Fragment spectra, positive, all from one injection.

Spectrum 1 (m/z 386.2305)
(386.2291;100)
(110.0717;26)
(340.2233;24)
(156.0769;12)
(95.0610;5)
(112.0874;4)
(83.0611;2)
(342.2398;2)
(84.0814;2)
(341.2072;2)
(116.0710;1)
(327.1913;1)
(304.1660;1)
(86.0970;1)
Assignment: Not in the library, but it fragments like a known compound (CCCCCC(C)NC(Cc1cnc[nH]1)C(=O)O) offset by +132.0423 = +C5H8O4. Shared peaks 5, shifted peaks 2. Ion C18H32N3O6+, neutral C18H31N3O6. Treat the relationship as a lead only. Retention 2.8 min.
Peak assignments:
- 83.0611 C4H7N2+
- 95.0610 C5H7N2+
- 110.0717 C5H8N3+
- 112.0874 C5H10N3+
- 156.0769 C6H10N3O2+
- 340.2233 C17H30N3O4+
- 342.2398 C17H32N3O4+
- 386.2291 C18H32N3O6+ (precursor)

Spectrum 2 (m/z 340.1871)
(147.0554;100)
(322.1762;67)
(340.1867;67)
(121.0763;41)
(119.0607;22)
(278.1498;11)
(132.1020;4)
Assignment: Ion C16H26N3O5+, likely [M+H]+ of C16H25N3O5; structure open. Likely class: Carboxylic acids and derivatives. Retention 2.8 min.
Peak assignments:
- 119.0607 C7H7N2+
- 121.0763 C7H9N2+
- 132.1020 C6H14NO2+
- 147.0554 C8H7N2O+
- 278.1498 C14H20N3O3+
- 322.1762 C16H24N3O4+
- 340.1867 C16H26N3O5+ (precursor)

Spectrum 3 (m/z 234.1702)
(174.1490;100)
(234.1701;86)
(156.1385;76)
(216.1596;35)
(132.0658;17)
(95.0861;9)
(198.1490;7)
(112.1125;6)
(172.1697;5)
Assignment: Ion C11H24NO4+, likely [M+H]+ of C11H23NO4; structure open. Retention 2.9 min.
Chance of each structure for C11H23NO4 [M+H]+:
- CCCCCC(O)C(CC(=O)O)NCCO (in silico), p=0.10
- other, p=0.90
Peak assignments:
- 95.0861 C7H11+
- 112.1125 C7H14N+
- 132.0658 C5H10NO3+
- 156.1385 C9H18NO+
- 172.1697 C10H22NO+
- 174.1490 C9H20NO2+
- 198.1490 C11H20NO2+
- 216.1596 C11H22NO3+
- 234.1701 C11H24NO4+ (precursor)

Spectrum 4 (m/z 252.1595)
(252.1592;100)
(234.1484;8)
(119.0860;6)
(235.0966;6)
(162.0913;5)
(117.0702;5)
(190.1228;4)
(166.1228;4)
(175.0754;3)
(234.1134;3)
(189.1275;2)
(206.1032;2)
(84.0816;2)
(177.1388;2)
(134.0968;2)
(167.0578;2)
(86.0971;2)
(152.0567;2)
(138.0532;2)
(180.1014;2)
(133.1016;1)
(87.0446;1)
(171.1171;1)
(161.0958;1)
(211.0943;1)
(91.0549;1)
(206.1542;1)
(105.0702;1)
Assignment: The ion is C14H22NO3+. Retention 2.9 min.
Peak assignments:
- 84.0816 C5H10N+
- 86.0971 C5H12N+
- 87.0446 C4H7O2+
- 91.0549 C7H7+
- 105.0702 C8H9+
- 117.0702 C9H9+
- 119.0860 C9H11+
- 133.1016 C10H13+
- 134.0968 C9H12N+
- 161.0958 C11H13O+
- 162.0913 C10H12NO+
- 166.1228 C10H16NO+
- 167.0578 C8H9NO3+•
- 171.1171 C13H15+
- 175.0754 C11H11O2+
- 180.1014 C10H14NO2+
- 189.1275 C13H17O+
- 190.1228 C12H16NO+
- 206.1542 C13H20NO+
- 234.1484 C14H20NO2+
- 252.1592 C14H22NO3+ (precursor)

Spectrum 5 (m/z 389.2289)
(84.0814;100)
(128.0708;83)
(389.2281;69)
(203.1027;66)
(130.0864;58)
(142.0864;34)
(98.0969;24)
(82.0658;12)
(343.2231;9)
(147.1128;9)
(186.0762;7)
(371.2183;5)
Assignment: Ion C18H33N2O7+, likely [M+H]+ of C18H32N2O7; structure open. Likely class: Carboxylic acids and derivatives. Retention 2.9 min.
Peak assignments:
- 82.0658 C5H8N+
- 84.0814 C5H10N+
- 98.0969 C6H12N+
- 128.0708 C6H10NO2+
- 130.0864 C6H12NO2+
- 142.0864 C7H12NO2+
- 147.1128 C6H15N2O2+
- 186.0762 C8H12NO4+
- 203.1027 C8H15N2O4+
- 343.2231 C17H31N2O5+
- 371.2183 C18H31N2O6+
- 389.2281 C18H33N2O7+ (precursor)

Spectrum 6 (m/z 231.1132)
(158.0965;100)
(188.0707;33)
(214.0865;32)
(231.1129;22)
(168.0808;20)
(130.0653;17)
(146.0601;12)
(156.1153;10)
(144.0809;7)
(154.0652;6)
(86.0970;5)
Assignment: [M+H]+ of Tetrahydroharman-3-carboxylic acid (C13H14N2O2); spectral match. CC1NC(C(=O)O)Cc2c1[nH]c1ccccc21. (Alkaloids and derivatives / Harmala alkaloids). Retention 2.9 min.
Peak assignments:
- 130.0653 C9H8N+ indolylmethyl (quinolinium)
- 144.0809 C10H10N+
- 146.0601 C9H8NO+
- 154.0652 C11H8N+
- 158.0965 C11H12N+
- 168.0808 C12H10N+
- 188.0707 C11H10NO2+
- 214.0865 C13H12NO2+
- 231.1129 C13H15N2O2+ (precursor)

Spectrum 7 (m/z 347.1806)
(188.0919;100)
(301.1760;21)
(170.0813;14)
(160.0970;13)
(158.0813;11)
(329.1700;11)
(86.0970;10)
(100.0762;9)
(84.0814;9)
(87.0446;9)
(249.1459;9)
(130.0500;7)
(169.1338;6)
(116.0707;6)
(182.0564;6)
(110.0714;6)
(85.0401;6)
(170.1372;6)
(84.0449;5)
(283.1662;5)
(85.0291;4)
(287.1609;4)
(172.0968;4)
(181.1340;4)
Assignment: Ion C15H27N2O7+, likely [M+H]+ of C15H26N2O7; structure open. Likely class: Carboxylic acids and derivatives. Retention 3.0 min.
Peak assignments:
- 84.0449 C4H6NO+
- 84.0814 C5H10N+
- 85.0291 C4H5O2+
- 85.0401 C3H5N2O+
- 86.0970 C5H12N+
- 87.0446 C4H7O2+
- 100.0762 C5H10NO+
- 116.0707 C5H10NO2+
- 130.0500 C5H8NO3+
- 158.0813 C7H12NO3+
- 160.0970 C7H14NO3+
- 169.1338 C9H17N2O+
- 170.0813 C8H12NO3+
- 172.0968 C8H14NO3+
- 181.1340 C10H17N2O+
- 188.0919 C8H14NO4+
- 249.1459 C10H21N2O5+
- 283.1662 C14H23N2O4+
- 287.1609 C13H23N2O5+
- 301.1760 C14H25N2O5+
- 329.1700 C15H25N2O6+

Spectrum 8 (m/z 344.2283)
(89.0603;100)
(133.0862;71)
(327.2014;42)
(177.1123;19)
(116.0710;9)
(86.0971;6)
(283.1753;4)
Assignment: Best structure, with high confidence: heptaethylene glycol, OCCOCCOCCOCCOCCOCCOCCO (C14H30O8, [M+NH4]+). Likely class: Organooxygen compounds. Retention 3.1 min.
Chance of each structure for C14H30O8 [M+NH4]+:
- heptaethylene glycol, OCCOCCOCCOCCOCCOCCOCCO, p=0.95
- other, p=0.05
Peak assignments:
- 89.0603 C4H9O2+ (piece *CCOCCO)
- 133.0862 C6H13O3+ (piece *CCOCCOCCO)
- 177.1123 C8H17O4+ (piece *CCOCCOCCOCCO)
- 283.1753 C12H27O7+ (piece *OCCOCCOCCOCCOCCOCCO)
- 327.2014 C14H31O8+

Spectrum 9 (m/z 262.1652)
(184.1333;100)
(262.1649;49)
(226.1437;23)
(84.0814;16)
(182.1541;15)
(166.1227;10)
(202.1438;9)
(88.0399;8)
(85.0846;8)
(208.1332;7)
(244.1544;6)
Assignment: The ion is C12H24NO5+. Retention 3.1 min.
Peak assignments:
- 84.0814 C5H10N+
- 88.0399 C3H6NO2+
- 166.1227 C10H16NO+
- 182.1541 C11H20NO+
- 184.1333 C10H18NO2+
- 202.1438 C10H20NO3+
- 208.1332 C12H18NO2+
- 226.1437 C12H20NO3+
- 244.1544 C12H22NO4+
- 262.1649 C12H24NO5+ (precursor)

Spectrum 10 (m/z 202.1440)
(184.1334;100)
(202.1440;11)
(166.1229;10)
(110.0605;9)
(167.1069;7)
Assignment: Ion C10H20NO3+, likely [M+H]+ of C10H19NO3; structure open. Retention 3.1 min.
Chance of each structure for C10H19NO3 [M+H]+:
- 4-amino-5-oxodecanoic acid, CCCCCC(=O)C(N)CCC(=O)O, p=0.24
- 8(S)-Amino-2(R)-methyl-7-oxononanoic acid, CC(N)C(=O)CCCCC(C)C(=O)O, p=0.04
- other, p=0.72
Peak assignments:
- 110.0605 C6H8NO+
- 166.1229 C10H16NO+
- 167.1069 C10H15O2+
- 184.1334 C10H18NO2+
- 202.1440 C10H20NO3+ (precursor)

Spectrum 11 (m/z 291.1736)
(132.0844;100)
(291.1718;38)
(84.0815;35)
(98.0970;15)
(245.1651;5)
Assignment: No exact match. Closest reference: Met-Leu, CSCCC(N)C(=O)NC(CC(C)C)C(=O)O ([M+H]+ 263.1424), shifted by +28.0313 (+C2H4). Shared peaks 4, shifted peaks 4. So [M+H]+ of C13H26N2O3S. The link is tentative. Retention 3.2 min.
Peak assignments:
- 84.0815 C5H10N+
- 98.0970 C6H12N+
- 132.0844 C6H14NS+
- 291.1718 C13H27N2O3S+ (precursor)

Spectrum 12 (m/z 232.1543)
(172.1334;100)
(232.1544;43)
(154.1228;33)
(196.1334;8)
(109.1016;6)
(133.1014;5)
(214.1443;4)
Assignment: The ion is C11H22NO4+. Retention 3.2 min.
Peak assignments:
- 109.1016 C8H13+
- 133.1014 C10H13+
- 154.1228 C9H16NO+
- 172.1334 C9H18NO2+
- 196.1334 C11H18NO2+
- 214.1443 C11H20NO3+
- 232.1544 C11H22NO4+ (precursor)

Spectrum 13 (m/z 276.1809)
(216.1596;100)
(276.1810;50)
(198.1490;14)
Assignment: Ion C13H26NO5+, likely [M+H]+ of C13H25NO5; structure open. Retention 3.2 min.
Peak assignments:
- 198.1490 C11H20NO2+
- 216.1596 C11H22NO3+
- 276.1810 C13H26NO5+ (precursor)

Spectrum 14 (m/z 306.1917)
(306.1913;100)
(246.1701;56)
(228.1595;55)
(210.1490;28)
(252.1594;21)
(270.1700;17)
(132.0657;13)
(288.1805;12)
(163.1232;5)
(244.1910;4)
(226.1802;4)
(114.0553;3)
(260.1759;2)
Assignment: Ion C14H28NO6+, likely [M+H]+ of C14H27NO6; structure open. Retention 3.2 min.
Peak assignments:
- 114.0553 C5H8NO2+
- 132.0657 C5H10NO3+
- 210.1490 C12H20NO2+
- 226.1802 C13H24NO2+
- 228.1595 C12H22NO3+
- 244.1910 C13H26NO3+
- 246.1701 C12H24NO4+
- 252.1594 C14H22NO3+
- 270.1700 C14H24NO4+
- 288.1805 C14H26NO5+
- 306.1913 C14H28NO6+ (precursor)

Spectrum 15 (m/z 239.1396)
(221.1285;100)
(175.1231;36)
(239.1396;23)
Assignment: The ion is C12H19N2O3+. Retention 3.2 min.
Peak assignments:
- 175.1231 C11H15N2+
- 221.1285 C12H17N2O2+
- 239.1396 C12H19N2O3+ (precursor)

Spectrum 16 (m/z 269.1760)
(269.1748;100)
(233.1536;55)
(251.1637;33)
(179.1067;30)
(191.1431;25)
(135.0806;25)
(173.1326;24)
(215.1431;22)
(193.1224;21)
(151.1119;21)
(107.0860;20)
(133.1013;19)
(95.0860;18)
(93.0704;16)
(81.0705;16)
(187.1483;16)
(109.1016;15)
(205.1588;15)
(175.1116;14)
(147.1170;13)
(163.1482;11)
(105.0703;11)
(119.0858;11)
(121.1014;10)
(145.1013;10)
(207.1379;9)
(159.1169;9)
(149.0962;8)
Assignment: Ion C15H25O4+, likely [M+H]+ of C15H24O4; structure open. Retention 3.3 min.
Chance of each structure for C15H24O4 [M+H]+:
- Deoxydihydro-artemisinin, CC1CCC2C(C)C(O)OC3OC4(C)CCC1C32O4, p=0.07
- CC1CCC2C(C)COC3OC4(C)CCC1C32OO4, p=0.03
- other, p=0.90
Peak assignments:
- 81.0705 C6H9+
- 93.0704 C7H9+
- 95.0860 C7H11+
- 105.0703 C8H9+
- 107.0860 C8H11+
- 109.1016 C8H13+
- 119.0858 C9H11+
- 121.1014 C9H13+
- 133.1013 C10H13+
- 135.0806 C9H11O+
- 145.1013 C11H13+
- 147.1170 C11H15+
- 149.0962 C10H13O+
- 151.1119 C10H15O+
- 159.1169 C12H15+
- 163.1482 C12H19+
- 173.1326 C13H17+
- 175.1116 C12H15O+
- 179.1067 C11H15O2+
- 187.1483 C14H19+
- 191.1431 C13H19O+
- 193.1224 C12H17O2+
- 205.1588 C14H21O+
- 207.1379 C13H19O2+
- 215.1431 C15H19O+
- 233.1536 C15H21O2+
- 251.1637 C15H23O3+
- 269.1748 C15H25O4+ (precursor)

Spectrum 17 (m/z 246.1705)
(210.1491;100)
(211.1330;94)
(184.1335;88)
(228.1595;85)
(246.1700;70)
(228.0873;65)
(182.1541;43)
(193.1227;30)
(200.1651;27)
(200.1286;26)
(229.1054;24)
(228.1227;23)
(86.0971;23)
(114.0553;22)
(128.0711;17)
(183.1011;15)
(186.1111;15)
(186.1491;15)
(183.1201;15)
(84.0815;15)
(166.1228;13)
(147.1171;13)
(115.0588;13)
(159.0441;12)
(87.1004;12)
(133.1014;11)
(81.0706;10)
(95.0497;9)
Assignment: The ion is C12H24NO4+. Retention 3.3 min.
Peak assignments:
- 81.0706 C6H9+
- 84.0815 C5H10N+
- 86.0971 C5H12N+
- 95.0497 C6H7O+
- 114.0553 C5H8NO2+
- 128.0711 C6H10NO2+
- 133.1014 C10H13+
- 147.1171 C11H15+
- 166.1228 C10H16NO+
- 182.1541 C11H20NO+
- 183.1011 C10H15O3+
- 184.1335 C10H18NO2+
- 186.1491 C10H20NO2+
- 193.1227 C12H17O2+
- 200.1286 C10H18NO3+
- 200.1651 C11H22NO2+
- 210.1491 C12H20NO2+
- 211.1330 C12H19O3+
- 228.1595 C12H22NO3+
- 246.1700 C12H24NO4+ (precursor)

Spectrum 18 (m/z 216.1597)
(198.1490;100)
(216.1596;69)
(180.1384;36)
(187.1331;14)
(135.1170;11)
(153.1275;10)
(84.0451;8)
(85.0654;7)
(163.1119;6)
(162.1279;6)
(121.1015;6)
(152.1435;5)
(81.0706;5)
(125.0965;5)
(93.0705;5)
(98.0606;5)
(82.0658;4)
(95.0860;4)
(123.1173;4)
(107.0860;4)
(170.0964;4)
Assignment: Ion C11H22NO3+, likely [M+H]+ of C11H21NO3; structure open. Retention 3.3 min.
Peak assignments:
- 81.0706 C6H9+
- 82.0658 C5H8N+
- 84.0451 C4H6NO+
- 85.0654 C5H9O+
- 93.0705 C7H9+
- 95.0860 C7H11+
- 98.0606 C5H8NO+
- 107.0860 C8H11+
- 121.1015 C9H13+
- 123.1173 C9H15+
- 125.0965 C8H13O+
- 135.1170 C10H15+
- 152.1435 C10H18N+
- 153.1275 C10H17O+
- 162.1279 C11H16N+
- 163.1119 C11H15O+
- 180.1384 C11H18NO+
- 187.1331 C10H19O3+
- 198.1490 C11H20NO2+
- 216.1596 C11H22NO3+ (precursor)

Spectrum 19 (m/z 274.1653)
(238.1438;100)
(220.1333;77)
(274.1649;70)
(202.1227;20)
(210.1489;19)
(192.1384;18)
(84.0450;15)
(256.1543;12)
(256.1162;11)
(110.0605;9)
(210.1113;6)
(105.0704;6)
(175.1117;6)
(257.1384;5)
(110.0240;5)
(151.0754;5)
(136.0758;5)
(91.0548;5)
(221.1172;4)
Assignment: Ion C13H24NO5+, likely [M+H]+ of C13H23NO5; structure open. Retention 3.3 min.
Chance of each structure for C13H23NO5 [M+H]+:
- NC(CCC(=O)O)C(=O)CCCCCCCC(=O)O (in silico), p=0.15
- other, p=0.85
Peak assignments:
- 84.0450 C4H6NO+
- 91.0548 C7H7+
- 105.0704 C8H9+
- 110.0240 C5H4NO2+
- 110.0605 C6H8NO+
- 136.0758 C8H10NO+
- 175.1117 C12H15O+
- 192.1384 C12H18NO+
- 202.1227 C13H16NO+
- 210.1489 C12H20NO2+
- 220.1333 C13H18NO2+
- 221.1172 C13H17O3+
- 238.1438 C13H20NO3+
- 256.1543 C13H22NO4+
- 257.1384 C13H21O5+
- 274.1649 C13H24NO5+ (precursor)

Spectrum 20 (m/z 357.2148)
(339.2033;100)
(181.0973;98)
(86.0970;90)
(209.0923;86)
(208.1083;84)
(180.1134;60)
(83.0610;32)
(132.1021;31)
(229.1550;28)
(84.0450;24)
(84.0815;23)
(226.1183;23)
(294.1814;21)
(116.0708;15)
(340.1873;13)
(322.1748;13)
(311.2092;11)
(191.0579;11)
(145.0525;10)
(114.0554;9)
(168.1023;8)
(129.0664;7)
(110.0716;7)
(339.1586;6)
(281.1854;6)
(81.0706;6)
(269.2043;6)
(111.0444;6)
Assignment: Ion C16H29N4O5+, likely [M+H]+ of C16H28N4O5; structure open. Retention 3.4 min.
Chance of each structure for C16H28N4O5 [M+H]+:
- Gln-Pro-Leu, CC(C)CC(NC(=O)C1CCCN1C(=O)C(N)CCC(N)=O)C(=O)O, p=0.27
- Gln-Pro-Ile, CCC(C)C(NC(=O)C1CCCN1C(=O)C(N)CCC(N)=O)C(=O)O, p=0.15
- other, p=0.58
Peak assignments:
- 81.0706 C6H9+
- 83.0610 C4H7N2+
- 84.0450 C4H6NO+
- 84.0815 C5H10N+
- 86.0970 C5H12N+
- 110.0716 C5H8N3+
- 111.0444 C6H7O2+
- 114.0554 C5H8NO2+
- 116.0708 C5H10NO2+
- 129.0664 C5H9N2O2+
- 132.1021 C6H14NO2+
- 145.0525 C9H7NO+•
- 168.1023 C9H14NO2+
- 180.1134 C9H14N3O+
- 181.0973 C9H13N2O2+
- 191.0579 C10H9NO3+•
- 208.1083 C10H14N3O2+
- 209.0923 C10H13N2O3+
- 226.1183 C10H16N3O3+
- 229.1550 C11H21N2O3+
- 281.1854 C15H25N2O3+
- 294.1814 C15H24N3O3+
- 311.2092 C15H27N4O3+
- 339.2033 C16H27N4O4+
- 340.1873 C16H26N3O5+

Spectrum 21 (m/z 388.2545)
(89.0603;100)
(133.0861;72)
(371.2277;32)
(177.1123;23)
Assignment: Best structure, with high confidence: Octaethylene glycol, OCCOCCOCCOCCOCCOCCOCCOCCO (C16H34O9, [M+NH4]+). Likely class: Organooxygen compounds. Retention 3.4 min.
Chance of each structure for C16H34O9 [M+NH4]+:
- Octaethylene glycol, OCCOCCOCCOCCOCCOCCOCCOCCO, p=0.91
- other, p=0.09
Peak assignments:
- 89.0603 C4H9O2+ (piece *CCOCCO)
- 133.0861 C6H13O3+ (piece *CCOCCOCCO)
- 177.1123 C8H17O4+ (piece *CCOCCOCCOCCO)
- 371.2277 C16H35O9+

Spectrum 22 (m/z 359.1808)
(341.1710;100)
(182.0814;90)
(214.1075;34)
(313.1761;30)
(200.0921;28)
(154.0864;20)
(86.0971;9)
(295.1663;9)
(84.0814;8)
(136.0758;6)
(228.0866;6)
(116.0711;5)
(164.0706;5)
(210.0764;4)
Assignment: Ion formula probably C16H27N2O7+. Retention 3.4 min.
Peak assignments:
- 84.0814 C5H10N+
- 86.0971 C5H12N+
- 116.0711 C5H10NO2+
- 136.0758 C8H10NO+
- 154.0864 C8H12NO2+
- 164.0706 C9H10NO2+
- 182.0814 C9H12NO3+
- 200.0921 C9H14NO4+
- 210.0764 C10H12NO4+
- 214.1075 C10H16NO4+
- 228.0866 C10H14NO5+
- 295.1663 C15H23N2O4+
- 313.1761 C15H25N2O5+
- 341.1710 C16H25N2O6+

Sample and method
Sample origin: Mus musculus
Mass spectrometer: Q Exactive
Study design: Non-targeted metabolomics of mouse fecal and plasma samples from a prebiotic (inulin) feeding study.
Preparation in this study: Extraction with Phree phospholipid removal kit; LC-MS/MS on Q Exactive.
Material: feces
Treatment: inulin prebiotic
Extract: Phree phospholipid removal kit
Data set: Plasma and Fecal Samples
